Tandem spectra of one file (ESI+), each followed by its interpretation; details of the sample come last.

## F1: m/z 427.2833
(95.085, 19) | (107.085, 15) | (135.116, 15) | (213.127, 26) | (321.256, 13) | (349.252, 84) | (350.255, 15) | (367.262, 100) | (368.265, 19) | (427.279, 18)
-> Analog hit: 1-Naphthalenepentanoic acid, decahydro-5-(methoxycarbonyl)-beta,5,8a-trimethyl-2-methylene- | C=C1CCC2C(C)(C(=O)OC)CCCC2(C)C1CCC(C)CC(=O)O | [M+H]+ | delta +76.0313 | +C6H4. Likely C27H38O4, observed as [M+H]+. The scaffold is a hypothesis. Elutes at 6.2 min.
Annotated peaks: 427.279 = precursor; 367.262 = C25H35O2+ (C2H4O2 lost); 349.252 = C25H33O+ (C2H6O3 lost); 321.256 = C24H33+; 135.116 = C10H15+; 107.085 = C8H11+; 95.085 = C7H11+

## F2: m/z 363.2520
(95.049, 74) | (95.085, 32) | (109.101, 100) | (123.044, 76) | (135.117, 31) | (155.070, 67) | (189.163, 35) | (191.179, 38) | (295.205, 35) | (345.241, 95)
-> The ion is C22H35O4+. Elutes at 6.2 min.
Annotated peaks: 345.241 = C22H33O3+ (H2O lost); 295.205 = C21H27O+ (CH8O3 lost); 191.179 = C14H23+; 189.163 = C14H21+; 155.070 = C8H11O3+; 135.117 = C10H15+; 123.044 = C7H7O2+; 109.101 = C8H13+; 95.085 = C7H11+; 95.049 = C6H7O+

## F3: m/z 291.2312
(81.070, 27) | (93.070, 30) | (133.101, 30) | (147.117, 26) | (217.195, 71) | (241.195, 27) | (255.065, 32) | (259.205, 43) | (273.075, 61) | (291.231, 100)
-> The ion is C19H31O2+. Elutes at 6.1 min.
Annotated peaks: 291.231 = precursor; 259.205 = C18H27O+ (CH4O lost); 241.195 = C18H25+ (CH6O2 lost); 217.195 = C16H25+ (C3H6O2 lost); 147.117 = C11H15+; 133.101 = C10H13+; 93.070 = C7H9+; 81.070 = C6H9+

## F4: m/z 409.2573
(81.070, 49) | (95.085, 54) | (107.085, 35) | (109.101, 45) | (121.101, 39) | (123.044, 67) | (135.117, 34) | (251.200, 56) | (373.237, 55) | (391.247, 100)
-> Level 4: C23H37O6+. Elutes at 5.8 min.
Annotated peaks: 391.247 = C23H35O5+ (H2O lost); 373.237 = C23H33O4+ (2 H2O lost); 251.200 = C16H27O2+; 135.117 = C10H15+; 123.044 = C7H7O2+; 109.101 = C8H13+; 107.085 = C8H11+; 95.085 = C7H11+; 81.070 = C6H9+

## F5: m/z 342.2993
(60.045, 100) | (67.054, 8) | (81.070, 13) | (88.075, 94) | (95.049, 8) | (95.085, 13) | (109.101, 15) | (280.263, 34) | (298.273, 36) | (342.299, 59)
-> Tentative composition C20H40NO3+. Elutes at 6.2 min.
Annotated peaks: 342.299 = precursor; 298.273 = C18H36NO2+ (C2H4O lost); 280.263 = C18H34NO+ (C2H6O2 lost); 109.101 = C8H13+; 95.085 = C7H11+; 95.049 = C6H7O+; 88.075 = C4H10NO+; 81.070 = C6H9+; 67.054 = C5H7+; 60.045 = C2H6NO+

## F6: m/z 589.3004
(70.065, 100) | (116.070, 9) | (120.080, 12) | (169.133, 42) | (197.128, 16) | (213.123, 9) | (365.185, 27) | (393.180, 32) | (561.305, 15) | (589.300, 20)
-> C33H41N4O6+; most likely C33H40N4O6 as [M+H]+. No structure assigned. Elutes at 6.2 min.
Annotated peaks: 589.300 = precursor; 561.305 = C32H41N4O5+ (CO lost); 393.180 = C23H25N2O4+; 365.185 = C22H25N2O3+; 213.123 = C10H17N2O3+; 197.128 = C10H17N2O2+; 169.133 = C9H17N2O+; 120.080 = C8H10N+; 116.070 = C5H10NO2+; 70.065 = C4H8N+
Candidates for C33H40N4O6 [M+H]+, with the chance of each: CC(C)C1NC(=O)C2CCCN2C(=O)C(Cc2ccccc2)NC(=O)C(Cc2ccccc2)OC(=O)C2CCCN2C1=O (in silico) (0.21); other (0.79)

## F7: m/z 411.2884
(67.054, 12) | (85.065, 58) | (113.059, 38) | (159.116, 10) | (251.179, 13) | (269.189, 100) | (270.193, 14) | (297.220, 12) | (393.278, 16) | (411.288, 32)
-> The ion is C27H39O3+. Elutes at 6.1 min.
Annotated peaks: 411.288 = precursor; 393.278 = C27H37O2+ (H2O lost); 297.220 = C21H29O+; 269.189 = C19H25O+; 251.179 = C19H23+; 159.116 = C12H15+; 113.059 = C6H9O2+; 85.065 = C5H9O+; 67.054 = C5H7+

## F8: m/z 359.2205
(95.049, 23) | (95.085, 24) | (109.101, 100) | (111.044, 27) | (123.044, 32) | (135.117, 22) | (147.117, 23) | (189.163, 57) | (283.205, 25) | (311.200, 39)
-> The ion is C22H31O4+. Elutes at 5.9 min.
Annotated peaks: 311.200 = C21H27O2+ (CH4O2 lost); 283.205 = C20H27O+ (C2H4O3 lost); 189.163 = C14H21+; 147.117 = C11H15+; 135.117 = C10H15+; 123.044 = C7H7O2+; 111.044 = C6H7O2+; 109.101 = C8H13+; 95.085 = C7H11+; 95.049 = C6H7O+

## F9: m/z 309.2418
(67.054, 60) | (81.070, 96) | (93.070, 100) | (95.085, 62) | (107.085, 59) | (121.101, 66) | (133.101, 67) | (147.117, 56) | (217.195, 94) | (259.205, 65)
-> The ion is C19H33O3+. Elutes at 6.1 min.
Annotated peaks: 259.205 = C18H27O+ (CH6O2 lost); 217.195 = C16H25+ (C3H8O3 lost); 147.117 = C11H15+; 133.101 = C10H13+; 107.085 = C8H11+; 95.085 = C7H11+; 93.070 = C7H9+; 81.070 = C6H9+; 67.054 = C5H7+

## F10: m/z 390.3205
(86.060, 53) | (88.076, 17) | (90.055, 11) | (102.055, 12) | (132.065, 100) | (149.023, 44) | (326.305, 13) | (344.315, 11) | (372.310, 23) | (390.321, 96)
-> C21H44NO5+; most likely C21H43NO5 as [M+H]+. No structure assigned. Elutes at 6.1 min.
Annotated peaks: 390.321 = precursor; 372.310 = C21H42NO4+ (H2O lost); 344.315 = C20H42NO3+ (CH2O2 lost); 326.305 = C20H40NO2+ (CH2O2 + H2O lost); 132.065 = C5H10NO3+; 102.055 = C4H8NO2+; 90.055 = C3H8NO2+; 88.076 = C4H10NO+; 86.060 = C4H8NO+

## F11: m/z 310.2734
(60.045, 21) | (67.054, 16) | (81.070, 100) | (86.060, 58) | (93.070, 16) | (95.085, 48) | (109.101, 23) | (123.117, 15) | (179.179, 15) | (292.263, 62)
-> The ion is C19H36NO2+. Elutes at 5.8 min.
Annotated peaks: 292.263 = C19H34NO+ (H2O lost); 179.179 = C13H23+; 123.117 = C9H15+; 109.101 = C8H13+; 95.085 = C7H11+; 93.070 = C7H9+; 86.060 = C4H8NO+; 81.070 = C6H9+; 67.054 = C5H7+; 60.045 = C2H6NO+

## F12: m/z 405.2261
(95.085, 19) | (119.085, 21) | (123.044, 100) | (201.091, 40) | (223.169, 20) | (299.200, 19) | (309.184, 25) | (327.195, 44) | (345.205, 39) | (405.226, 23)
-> The ion is C23H33O6+. Elutes at 5.8 min.
Annotated peaks: 405.226 = precursor; 345.205 = C21H29O4+ (C2H4O2 lost); 327.195 = C21H27O3+ (C2H6O3 lost); 309.184 = C21H25O2+ (C2H8O4 lost); 299.200 = C20H27O2+; 223.169 = C14H23O2+; 201.091 = C13H13O2+; 123.044 = C7H7O2+; 119.085 = C9H11+; 95.085 = C7H11+

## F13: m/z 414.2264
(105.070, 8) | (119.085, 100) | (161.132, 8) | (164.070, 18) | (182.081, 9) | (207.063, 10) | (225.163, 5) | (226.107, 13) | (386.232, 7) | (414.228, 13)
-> The ion is C24H32NO5+. Elutes at 5.9 min.
Annotated peaks: 414.228 = precursor; 386.232 = C23H32NO4+ (CO lost); 226.107 = C11H16NO4+; 225.163 = C17H21+; 182.081 = C9H12NO3+; 164.070 = C9H10NO2+; 161.132 = C12H17+; 119.085 = C9H11+; 105.070 = C8H9+

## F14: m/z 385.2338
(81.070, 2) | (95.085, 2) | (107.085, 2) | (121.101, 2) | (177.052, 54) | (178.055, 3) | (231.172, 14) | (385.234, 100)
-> C22H34NaO4+; most likely C22H34O4 as [M+Na]+. No structure assigned. Likely class: Prenol lipids. Elutes at 5.9 min.
Annotated peaks: 385.234 = precursor; 231.172 = C14H24NaO+; 177.052 = C8H10NaO3+
Candidates for C22H34O4 [M+Na]+, with the chance of each: Bicycloalternarene 5, COC1CCC(=O)C(CC2C(C(C)=CCC=C(C)C)CCC2(C)O)=C1O (0.07); Tricycloalternarene 11b, COC1CCC2=C(CC3C(C(C)CCCC(C)CO)=CCC3(C)O2)C1=O (0.05); Tricycloalternarene 11a, COC1CCC(=O)C2=C1OC1(C)CC=C(C(C)CCCC(C)CO)C1C2 (0.03); other (0.85)

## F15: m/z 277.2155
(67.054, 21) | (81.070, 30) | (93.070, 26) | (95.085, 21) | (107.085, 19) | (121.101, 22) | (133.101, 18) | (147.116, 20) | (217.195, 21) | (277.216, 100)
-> The ion is C18H29O2+. Elutes at 6.1 min.
Annotated peaks: 277.216 = precursor; 217.195 = C16H25+ (C2H4O2 lost); 147.116 = C11H15+; 133.101 = C10H13+; 107.085 = C8H11+; 95.085 = C7H11+; 93.070 = C7H9+; 81.070 = C6H9+; 67.054 = C5H7+

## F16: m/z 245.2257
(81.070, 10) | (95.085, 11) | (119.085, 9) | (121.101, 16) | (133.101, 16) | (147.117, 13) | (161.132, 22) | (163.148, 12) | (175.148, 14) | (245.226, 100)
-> The ion is C18H29+. Elutes at 6.1 min.
Annotated peaks: 245.226 = precursor; 175.148 = C13H19+ (C5H10 lost); 163.148 = C12H19+ (C6H10 lost); 161.132 = C12H17+ (C6H12 lost); 147.117 = C11H15+ (C7H14 lost); 133.101 = C10H13+; 119.085 = C9H11+; 95.085 = C7H11+; 81.070 = C6H9+

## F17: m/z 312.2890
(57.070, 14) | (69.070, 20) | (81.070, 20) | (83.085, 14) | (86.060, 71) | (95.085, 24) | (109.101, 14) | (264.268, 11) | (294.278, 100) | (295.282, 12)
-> The ion is C19H38NO2+. Elutes at 6.2 min.
Annotated peaks: 294.278 = C19H36NO+ (H2O lost); 264.268 = C18H34N+ (CH4O2 lost); 109.101 = C8H13+; 95.085 = C7H11+; 86.060 = C4H8NO+; 83.085 = C6H11+; 81.070 = C6H9+; 69.070 = C5H9+; 57.070 = C4H9+

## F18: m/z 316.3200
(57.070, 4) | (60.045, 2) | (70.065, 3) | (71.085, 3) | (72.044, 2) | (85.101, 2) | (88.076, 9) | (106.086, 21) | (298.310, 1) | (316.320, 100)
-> The ion is C19H42NO2+. Elutes at 6.1 min.
Annotated peaks: 316.320 = precursor; 298.310 = C19H40NO+ (H2O lost); 85.101 = C6H13+; 71.085 = C5H11+; 57.070 = C4H9+

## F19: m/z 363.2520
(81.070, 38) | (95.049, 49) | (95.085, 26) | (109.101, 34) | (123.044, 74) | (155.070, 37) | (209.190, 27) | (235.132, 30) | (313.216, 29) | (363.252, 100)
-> The ion is C22H35O4+. Elutes at 5.9 min.
Annotated peaks: 363.252 = precursor; 313.216 = C21H29O2+ (CH6O2 lost); 235.132 = C14H19O3+; 209.190 = C14H25O+; 155.070 = C8H11O3+; 123.044 = C7H7O2+; 109.101 = C8H13+; 95.085 = C7H11+; 95.049 = C6H7O+; 81.070 = C6H9+

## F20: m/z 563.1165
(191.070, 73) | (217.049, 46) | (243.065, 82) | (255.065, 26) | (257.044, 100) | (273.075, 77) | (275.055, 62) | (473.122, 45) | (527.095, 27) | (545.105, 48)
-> C29H23O12+ fits the precursor and fragments; [M+H]+ of C29H22O12. Structure not assigned. Elutes at 6.3 min.
Annotated peaks: 545.105 = C29H21O11+ (H2O lost); 527.095 = C29H19O10+ (2 H2O lost); 473.122 = C27H21O8+ (C2H2O4 lost); 275.055 = C14H11O6+; 273.075 = C15H13O5+; 257.044 = C14H9O5+; 255.065 = C15H11O4+; 243.065 = C14H11O4+; 217.049 = C12H9O4+; 191.070 = C11H11O3+

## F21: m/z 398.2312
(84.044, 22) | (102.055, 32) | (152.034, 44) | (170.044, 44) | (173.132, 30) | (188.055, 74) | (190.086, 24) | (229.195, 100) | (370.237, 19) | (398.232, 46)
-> C24H32NO4+; most likely C24H31NO4 as [M+H]+. No structure assigned. Elutes at 6.0 min.
Annotated peaks: 398.232 = precursor; 370.237 = C23H32NO3+ (CO lost); 229.195 = C17H25+; 190.086 = C11H12NO2+; 173.132 = C13H17+; 170.044 = C7H8NO4+; 152.034 = C7H6NO3+; 102.055 = C4H8NO2+; 84.044 = C4H6NO+
Candidates for C24H31NO4 [M+H]+, with the chance of each: Altercrasin E, CC=CC1C=C2C=CC3CC(C)CCC3C2(C)C(=O)C12C(=O)NC(C(C)O)C2=O (0.15); CC=CC=CC1C=CC2CC(C)C=CC2C1(C)C(O)=C1C(=O)NC(C(C)O)C1=O (in silico) (0.10); other (0.75)

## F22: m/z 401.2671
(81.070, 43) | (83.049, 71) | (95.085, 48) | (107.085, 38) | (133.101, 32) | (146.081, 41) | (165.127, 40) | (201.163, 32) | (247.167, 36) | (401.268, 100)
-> The ion is C25H37O4+. Elutes at 6.0 min.
Annotated peaks: 401.268 = precursor; 201.163 = C15H21+; 165.127 = C11H17O+; 133.101 = C10H13+; 107.085 = C8H11+; 95.085 = C7H11+; 83.049 = C5H7O+; 81.070 = C6H9+

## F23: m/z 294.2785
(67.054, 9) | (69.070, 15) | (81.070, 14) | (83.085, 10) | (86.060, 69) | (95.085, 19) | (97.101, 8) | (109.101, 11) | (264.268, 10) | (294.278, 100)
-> The ion is C19H36NO+. Elutes at 6.0 min.
Annotated peaks: 294.278 = precursor; 264.268 = C18H34N+ (CH2O lost); 109.101 = C8H13+; 97.101 = C7H13+; 95.085 = C7H11+; 86.060 = C4H8NO+; 83.085 = C6H11+; 81.070 = C6H9+; 69.070 = C5H9+; 67.054 = C5H7+

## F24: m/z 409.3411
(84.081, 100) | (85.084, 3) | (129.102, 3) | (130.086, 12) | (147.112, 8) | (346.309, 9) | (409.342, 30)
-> C24H45N2O3+; most likely C24H44N2O3 as [M+H]+. No structure assigned. Elutes at 6.2 min.
Annotated peaks: 409.342 = precursor; 346.309 = C23H40NO+ (CH5NO2 lost); 147.112 = C6H15N2O2+; 130.086 = C6H12NO2+; 84.081 = C5H10N+

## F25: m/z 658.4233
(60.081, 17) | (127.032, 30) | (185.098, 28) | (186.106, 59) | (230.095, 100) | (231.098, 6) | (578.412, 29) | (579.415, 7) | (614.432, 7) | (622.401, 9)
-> No confident match or formula. Elutes at 5.9 min.

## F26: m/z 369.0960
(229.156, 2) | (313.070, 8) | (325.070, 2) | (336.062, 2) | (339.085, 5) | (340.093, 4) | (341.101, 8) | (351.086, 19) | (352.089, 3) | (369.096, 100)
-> The ion is C20H17O7+. Elutes at 5.8 min.
Annotated peaks: 369.096 = precursor; 351.086 = C20H15O6+ (H2O lost); 341.101 = C19H17O6+ (CO lost); 340.093 = C19H16O6+•; 339.085 = C19H15O6+ (CH2O lost); 325.070 = C18H13O6+ (C2H4O lost); 313.070 = C17H13O6+ (C3H4O lost)

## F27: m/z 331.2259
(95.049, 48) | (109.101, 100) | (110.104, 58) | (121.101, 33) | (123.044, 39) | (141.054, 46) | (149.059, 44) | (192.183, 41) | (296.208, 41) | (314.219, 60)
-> C21H31O3+; most likely C21H30O3 as [M+H]+. No structure assigned. Elutes at 6.0 min.
Annotated peaks: 149.059 = C9H9O2+; 141.054 = C7H9O3+; 123.044 = C7H7O2+; 109.101 = C8H13+; 95.049 = C6H7O+

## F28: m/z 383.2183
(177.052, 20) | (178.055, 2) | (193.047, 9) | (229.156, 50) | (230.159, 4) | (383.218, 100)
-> C22H32NaO4+; most likely C22H32O4 as [M+Na]+. No structure assigned. Elutes at 6.1 min.
Annotated peaks: 383.218 = precursor; 229.156 = C14H22NaO+; 193.047 = C8H10NaO4+; 177.052 = C8H10NaO3+

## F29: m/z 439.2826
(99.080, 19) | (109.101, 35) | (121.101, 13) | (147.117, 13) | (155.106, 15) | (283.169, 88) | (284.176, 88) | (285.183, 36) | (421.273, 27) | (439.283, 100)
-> The ion is C28H39O4+. Elutes at 5.9 min.
Annotated peaks: 439.283 = precursor; 421.273 = C28H37O3+ (H2O lost); 285.183 = C19H25O2+; 284.176 = C19H24O2+•; 283.169 = C19H23O2+; 155.106 = C9H15O2+; 147.117 = C11H15+; 109.101 = C8H13+; 99.080 = C6H11O+

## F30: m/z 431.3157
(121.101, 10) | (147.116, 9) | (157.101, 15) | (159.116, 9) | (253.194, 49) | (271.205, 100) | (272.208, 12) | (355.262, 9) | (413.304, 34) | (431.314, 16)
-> C27H43O4+; most likely C27H42O4 as [M+H]+. No structure assigned. Elutes at 6.3 min.
Annotated peaks: 431.314 = precursor; 413.304 = C27H41O3+ (H2O lost); 355.262 = C24H35O2+ (C3H8O2 lost); 271.205 = C19H27O+; 253.194 = C19H25+; 159.116 = C12H15+; 157.101 = C12H13+; 147.116 = C11H15+

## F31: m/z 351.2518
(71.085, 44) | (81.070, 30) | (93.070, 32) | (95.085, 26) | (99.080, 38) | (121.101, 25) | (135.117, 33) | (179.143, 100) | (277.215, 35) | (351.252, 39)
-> The ion is C21H35O4+. Elutes at 6.2 min.
Annotated peaks: 351.252 = precursor; 277.215 = C18H29O2+ (C3H6O2 lost); 179.143 = C12H19O+; 135.117 = C10H15+; 99.080 = C6H11O+; 95.085 = C7H11+; 93.070 = C7H9+; 81.070 = C6H9+; 71.085 = C5H11+

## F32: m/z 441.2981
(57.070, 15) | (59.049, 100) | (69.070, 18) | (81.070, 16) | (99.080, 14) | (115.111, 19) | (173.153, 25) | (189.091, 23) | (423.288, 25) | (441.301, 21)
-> The ion is C28H41O4+. Elutes at 6.2 min.
Annotated peaks: 441.301 = precursor; 423.288 = C28H39O3+ (H2O lost); 189.091 = C12H13O2+; 173.153 = C10H21O2+; 115.111 = C7H15O+; 99.080 = C6H11O+; 81.070 = C6H9+; 69.070 = C5H9+; 59.049 = C3H7O+; 57.070 = C4H9+

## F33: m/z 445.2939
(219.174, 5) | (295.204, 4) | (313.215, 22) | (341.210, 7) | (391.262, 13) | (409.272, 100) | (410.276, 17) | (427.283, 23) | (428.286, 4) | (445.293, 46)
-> The ion is C27H41O5+. Elutes at 6.0 min.
Annotated peaks: 445.293 = precursor; 427.283 = C27H39O4+ (H2O lost); 409.272 = C27H37O3+ (2 H2O lost); 391.262 = C27H35O2+ (3 H2O lost); 341.210 = C22H29O3+; 313.215 = C21H29O2+; 295.204 = C21H27O+; 219.174 = C15H23O+

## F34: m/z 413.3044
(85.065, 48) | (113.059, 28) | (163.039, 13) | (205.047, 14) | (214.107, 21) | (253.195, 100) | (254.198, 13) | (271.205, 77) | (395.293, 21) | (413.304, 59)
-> The ion is C27H41O3+. Elutes at 6.1 min.
Annotated peaks: 413.304 = precursor; 395.293 = C27H39O2+ (H2O lost); 271.205 = C19H27O+; 253.195 = C19H25+; 163.039 = C9H7O3+; 113.059 = C6H9O2+; 85.065 = C5H9O+

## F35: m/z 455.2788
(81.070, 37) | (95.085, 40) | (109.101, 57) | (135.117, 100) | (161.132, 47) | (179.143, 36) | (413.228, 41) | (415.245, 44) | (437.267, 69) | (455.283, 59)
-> No annotation. Elutes at 5.9 min.

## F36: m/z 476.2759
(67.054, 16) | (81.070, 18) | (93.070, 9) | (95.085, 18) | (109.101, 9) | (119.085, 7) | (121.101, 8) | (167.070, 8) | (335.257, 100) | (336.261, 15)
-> LPE 18:3, C23H42NO7P, [M+H]+; lysophosphatidylethanolamine by its class-specific fragments. Elutes at 5.8 min.
Annotated peaks: 335.257 = C21H35O3+; 167.070 = C9H11O3+; 119.085 = C9H11+; 109.101 = C8H13+; 95.085 = C7H11+; 93.070 = C7H9+; 81.070 = C6H9+; 67.054 = C5H7+

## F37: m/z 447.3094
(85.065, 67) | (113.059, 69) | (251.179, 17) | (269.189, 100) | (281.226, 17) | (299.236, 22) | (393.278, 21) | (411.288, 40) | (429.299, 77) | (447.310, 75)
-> The ion is C27H43O5+. Elutes at 6.1 min.
Annotated peaks: 447.310 = precursor; 429.299 = C27H41O4+ (H2O lost); 411.288 = C27H39O3+ (2 H2O lost); 393.278 = C27H37O2+ (3 H2O lost); 299.236 = C21H31O+; 281.226 = C21H29+; 269.189 = C19H25O+; 113.059 = C6H9O2+; 85.065 = C5H9O+

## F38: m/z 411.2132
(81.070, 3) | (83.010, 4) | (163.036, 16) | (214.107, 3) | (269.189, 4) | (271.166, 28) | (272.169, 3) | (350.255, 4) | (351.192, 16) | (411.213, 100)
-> C23H32NaO5+; most likely C23H32O5 as [M+Na]+. No structure assigned. Elutes at 6.2 min.
Annotated peaks: 411.213 = precursor; 351.192 = C21H28NaO3+ (C2H4O2 lost); 271.166 = C16H24NaO2+; 269.189 = C19H25O+; 163.036 = C7H8NaO3+; 83.010 = C2H4NaO2+; 81.070 = C6H9+
Candidates for C23H32O5 [M+Na]+, with the chance of each: Tricycloalternarene b, CC(=O)OCC(C)=CCCC(C)C1=CCC2(C)OC3=C(CC12)C(=O)C(O)CC3 (0.11); other (0.89)

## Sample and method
Organism: Alternaria
Instrument: Q Exactive
Preparation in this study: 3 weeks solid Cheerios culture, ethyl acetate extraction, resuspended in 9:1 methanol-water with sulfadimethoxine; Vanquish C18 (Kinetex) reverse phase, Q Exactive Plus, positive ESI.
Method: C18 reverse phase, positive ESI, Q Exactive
Material: fungal culture extract
Extract: ethyl acetate
Time: 3 weeks
Dataset: Chemical and Genetic Fungal Diversity
MassIVE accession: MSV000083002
